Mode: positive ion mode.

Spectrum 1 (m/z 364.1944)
71.049 = 10 "C4H7O+"
109.028 = 9 "C6H5O2+"
111.080 = 9 "C7H11O+"
113.059 = 42 "C6H9O2+"
141.054 = 32 "C7H9O3+"
143.069 = 6 "C7H11O3+"
159.064 = 11 "C7H11O4+"
173.080 = 100 "C8H13O4+"
329.173 = 6
347.184 = 7
What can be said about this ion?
Likely formula C16H26O8 ([M+NH4]+, ion C16H30NO8+). Confidence 0.96. RT 471 s.

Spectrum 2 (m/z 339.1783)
83.049 = 30 "C5H7O+"
205.085 = 23 "C12H13O3+"
219.137 = 41 "C14H19O2+"
233.079 = 88
233.152 = 26 "C15H21O2+"
243.137 = 21 "C16H19O2+ loss of C2H8O4"
261.147 = 56 "C16H21O3+ loss of C2H6O3"
265.105 = 30 "C14H17O5+ loss of C4H10O"
289.142 = 34 "C17H21O4+ loss of CH6O2"
307.153 = 100 "C17H23O5+ loss of CH4O"
What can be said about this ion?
The ion is C18H27O6+. Confidence 1.00. RT 489 s.

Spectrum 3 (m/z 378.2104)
111.043 = 25 "C6H7O2+"
115.075 = 18 "C6H11O2+"
119.085 = 17 "C9H11+"
137.059 = 100 "C8H9O2+"
143.070 = 30 "C7H11O3+"
165.090 = 34 "C10H13O2+"
169.085 = 34 "C9H13O3+"
187.096 = 17 "C9H15O4+"
197.116 = 24 "C11H17O3+"
201.111 = 66 "C10H17O4+"
What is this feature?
Likely formula C17H28O8 ([M+NH4]+, ion C17H32NO8+). Confidence 0.98. RT 496 s.

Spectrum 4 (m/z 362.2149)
97.064 = 20 "C6H9O+"
115.075 = 48 "C6H11O2+"
125.059 = 23 "C7H9O2+"
129.090 = 23 "C7H13O2+"
139.075 = 22 "C8H11O2+"
153.090 = 14 "C9H13O2+"
157.085 = 100 "C8H13O3+"
167.069 = 25 "C9H11O3+"
213.147 = 27 "C12H21O3+"
330.169 = 16
Which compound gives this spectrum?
Likely formula C17H28O7 ([M+NH4]+, ion C17H32NO7+). Confidence 0.96. RT 485 s.

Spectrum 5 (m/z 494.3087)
81.069 = 5 "C6H9+"
84.044 = 12 "C4H6NO+"
107.085 = 5 "C8H11+"
116.070 = 28 "C5H10NO2+"
119.085 = 5 "C9H11+"
156.101 = 6 "C8H14NO2+"
248.163 = 11 "C15H22NO2+"
250.177 = 5
476.298 = 68 "C27H42NO6+ loss of H2O"
494.309 = 100 "precursor"
What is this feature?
The ion is C27H44NO7+. Confidence 1.00. RT 528 s.

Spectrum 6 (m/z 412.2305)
285.147 = 64 "C18H21O3+"
303.121 = 70
317.173 = 87 "C19H25O4+ loss of C2H9NO3"
335.147 = 71 "C18H23O6+ loss of C3H11NO"
345.168 = 97 "C20H25O5+ loss of CH9NO2"
363.141 = 92
363.179 = 100 "C20H27O6+ loss of CH7NO"
377.194 = 86 "C21H29O6+ loss of H2O + NH3"
395.160 = 73
395.213 = 68
What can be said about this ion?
Likely formula C21H30O7 ([M+NH4]+, ion C21H34NO7+). Confidence 0.96. RT 468 s.

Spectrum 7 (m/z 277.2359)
57.070 = 20 "C4H9+"
69.070 = 4
71.085 = 37 "C5H11+"
85.101 = 22 "C6H13+"
89.059 = 100
107.069 = 4
133.085 = 16
151.096 = 26 "C6H15O4+"
199.147 = 5
245.152 = 11
What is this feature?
Likely formula C15H32O4 ([M+H]+, ion C15H33O4+). Confidence 0.99. RT 574 s.
Candidates for C15H32O4 [M+H]+, with the chance of each: 0.53 2-[2-(2-nonoxyethoxy)ethoxy]ethanol, CCCCCCCCCOCCOCCOCCO; 0.47 other

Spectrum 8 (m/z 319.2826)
57.070 = 30 "C4H9+"
71.085 = 28 "C5H11+"
85.101 = 18 "C6H13+"
89.059 = 100
107.070 = 5 "C4H11O3+"
133.085 = 18
151.096 = 27 "C6H15O4+"
245.189 = 5
287.163 = 5
301.214 = 6
Annotation?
The ion is C18H39O4+. Confidence 1.00. RT 592 s.

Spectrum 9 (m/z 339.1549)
95.049 = 30 "C6H7O+"
95.085 = 31 "C7H11+"
137.095 = 70 "C9H13O+"
233.152 = 27 "C15H21O2+"
261.184 = 42
275.163 = 100 "C17H23O3+ loss of C2HNaO"
279.195 = 28
289.179 = 95
307.189 = 71
339.155 = 49 "precursor"
Identity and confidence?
The ion is C19H24NaO4+. Another ion of the same compound would help confirm this. Confidence 0.90. RT 565 s.

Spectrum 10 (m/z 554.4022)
95.085 = 8 "C7H11+"
156.101 = 10 "C8H14NO2+"
238.179 = 6 "C14H24NO2+"
312.215 = 10 "C17H30NO4+"
444.344 = 7 "C28H46NO3+"
462.355 = 8 "C28H48NO4+ loss of C3H8O3"
480.365 = 6 "C28H50NO5+ loss of C3H6O2"
518.381 = 17 "C31H52NO5+ loss of 2 H2O"
536.392 = 21 "C31H54NO6+ loss of H2O"
554.403 = 100 "precursor"
Best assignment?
Likely formula C31H55NO7 ([M+H]+, ion C31H56NO7+). Confidence 0.85. RT 487 s.

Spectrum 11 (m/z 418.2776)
81.069 = 45 "C6H9+"
95.085 = 48 "C7H11+"
107.085 = 40 "C8H11+"
109.101 = 42 "C8H13+"
121.101 = 49 "C9H13+"
139.074 = 40 "C8H11O2+"
153.090 = 47 "C9H13O2+"
167.106 = 36 "C10H15O2+"
305.173 = 57 "C18H25O4+"
337.199 = 100 "C19H29O5+ loss of C2H11NO2"
Best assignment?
Likely formula C21H36O7 ([M+NH4]+, ion C21H40NO7+). Confidence 0.98. RT 586 s.

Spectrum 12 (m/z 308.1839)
99.080 = 29 "C6H11O+"
151.074 = 9 "C9H11O2+"
161.059 = 19 "C10H9O2+"
185.059 = 10
193.085 = 93 "C11H13O3+"
201.126 = 11 "C14H17O+"
231.137 = 8 "C15H19O2+ loss of C2H7NO2"
273.147 = 14 "C17H21O3+ loss of H2O + NH3"
291.158 = 100 "C17H23O4+ loss of NH3"
308.185 = 9 "precursor"
Identity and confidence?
Likely formula C17H22O4 ([M+NH4]+, ion C17H26NO4+). Confidence 0.99. RT 489 s.

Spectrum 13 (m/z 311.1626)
95.085 = 6 "C7H11+"
109.101 = 5 "C8H13+"
121.101 = 4 "C9H13+"
195.137 = 6 "C12H19O2+"
237.126 = 100 "C17H17O+ loss of C3H6O2"
251.141 = 4 "C18H19O+ loss of C2H4O2"
261.147 = 5 "C16H21O3+ loss of C4H2"
279.136 = 33 "C19H19O2+ loss of CH4O"
293.209 = 4
311.161 = 21 "precursor"
What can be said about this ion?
The ion is C20H23O3+. Confidence 1.00. RT 536 s.

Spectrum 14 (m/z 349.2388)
69.070 = 72 "C5H9+"
81.069 = 63 "C6H9+"
83.085 = 55 "C6H11+"
95.085 = 77 "C7H11+"
97.101 = 57 "C7H13+"
109.101 = 59 "C8H13+"
113.095 = 53 "C7H13O+"
217.194 = 100 "C16H25+"
235.204 = 93 "C16H27O+"
349.238 = 74 "precursor"
What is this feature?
Ion formula probably C18H37O4S+. Another ion of the same compound would help confirm this. Confidence 0.78. RT 555 s.

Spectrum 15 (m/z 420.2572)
101.059 = 47 "C5H9O2+"
105.069 = 51 "C8H9+"
129.054 = 77 "C6H9O3+"
147.116 = 33 "C11H15+"
189.127 = 31 "C13H17O+"
193.121 = 35 "C12H17O2+"
207.137 = 100 "C13H19O2+"
225.147 = 32 "C13H21O3+"
239.163 = 66 "C14H23O3+"
271.189 = 39 "C15H27O4+"
What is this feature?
Likely formula C20H34O8 ([M+NH4]+, ion C20H38NO8+). Confidence 0.97. RT 581 s.

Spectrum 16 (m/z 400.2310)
95.049 = 15 "C6H7O+"
109.064 = 100 "C7H9O+"
151.111 = 21 "C10H15O+"
169.085 = 64 "C9H13O3+"
197.116 = 15 "C11H17O3+"
291.121 = 16
305.137 = 15 "C17H21O5+ loss of C3H13NO2"
323.147 = 16 "C17H23O6+ loss of C3H11NO"
351.141 = 24
365.198 = 14
What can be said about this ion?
Likely formula C20H30O7 ([M+NH4]+, ion C20H34NO7+). Confidence 0.97. RT 461 s.

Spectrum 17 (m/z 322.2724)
69.070 = 96 "C5H9+"
101.059 = 51 "C5H9O2+"
118.086 = 50 "C5H12NO2+"
130.086 = 36 "C6H12NO2+"
184.132 = 45 "C10H18NO2+"
186.148 = 34 "C10H20NO2+"
198.148 = 17 "C11H20NO2+"
252.195 = 36 "C15H26NO2+ loss of C5H10"
254.210 = 75 "C15H28NO2+ loss of C5H8"
322.272 = 100 "precursor"
What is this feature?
The ion is C20H36NO2+. Confidence 0.95. RT 460 s.

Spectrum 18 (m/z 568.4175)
95.085 = 6 "C7H11+"
121.100 = 2 "C9H13+"
170.116 = 10 "C9H16NO2+"
308.220 = 3 "C18H30NO3+"
326.231 = 6 "C18H32NO4+"
444.345 = 3
462.354 = 3 "C28H48NO4+"
532.396 = 8 "C32H54NO5+ loss of 2 H2O"
550.407 = 23 "C32H56NO6+ loss of H2O"
568.418 = 100 "precursor"
Annotation?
The ion is C32H58NO7+. Confidence 0.97. RT 520 s.

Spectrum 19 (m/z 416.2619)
95.049 = 6 "C6H7O+"
186.148 = 4
247.168 = 4
275.162 = 28
289.178 = 14 "C18H25O3+"
317.173 = 100 "C19H25O4+ loss of C2H13NO3"
335.183 = 7 "C19H27O5+ loss of C2H11NO2"
349.199 = 27 "C20H29O5+ loss of CH9NO2"
367.213 = 4
Which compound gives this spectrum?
Likely formula C21H34O7 ([M+NH4]+, ion C21H38NO7+). Confidence 0.98. RT 531 s.

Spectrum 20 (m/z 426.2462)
143.069 = 33 "C7H11O3+"
287.127 = 36
299.163 = 73 "C19H23O3+"
303.157 = 35
317.173 = 64 "C19H25O4+"
327.157 = 40 "C20H23O4+ loss of C2H13NO3"
345.168 = 86 "C20H25O5+ loss of C2H11NO2"
349.199 = 75 "C20H29O5+ loss of C2H7NO2"
359.183 = 58 "C21H27O5+ loss of CH9NO2"
377.194 = 100 "C21H29O6+ loss of CH7NO"
Which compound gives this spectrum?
Likely formula C22H32O7 ([M+NH4]+, ion C22H36NO7+). Confidence 0.98. RT 502 s.

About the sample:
Source given for the study: environmental samples
Extract: PPL solid-phase extraction
Method: laboratory 30
Material: algae extract 15% in marine DOM
Study: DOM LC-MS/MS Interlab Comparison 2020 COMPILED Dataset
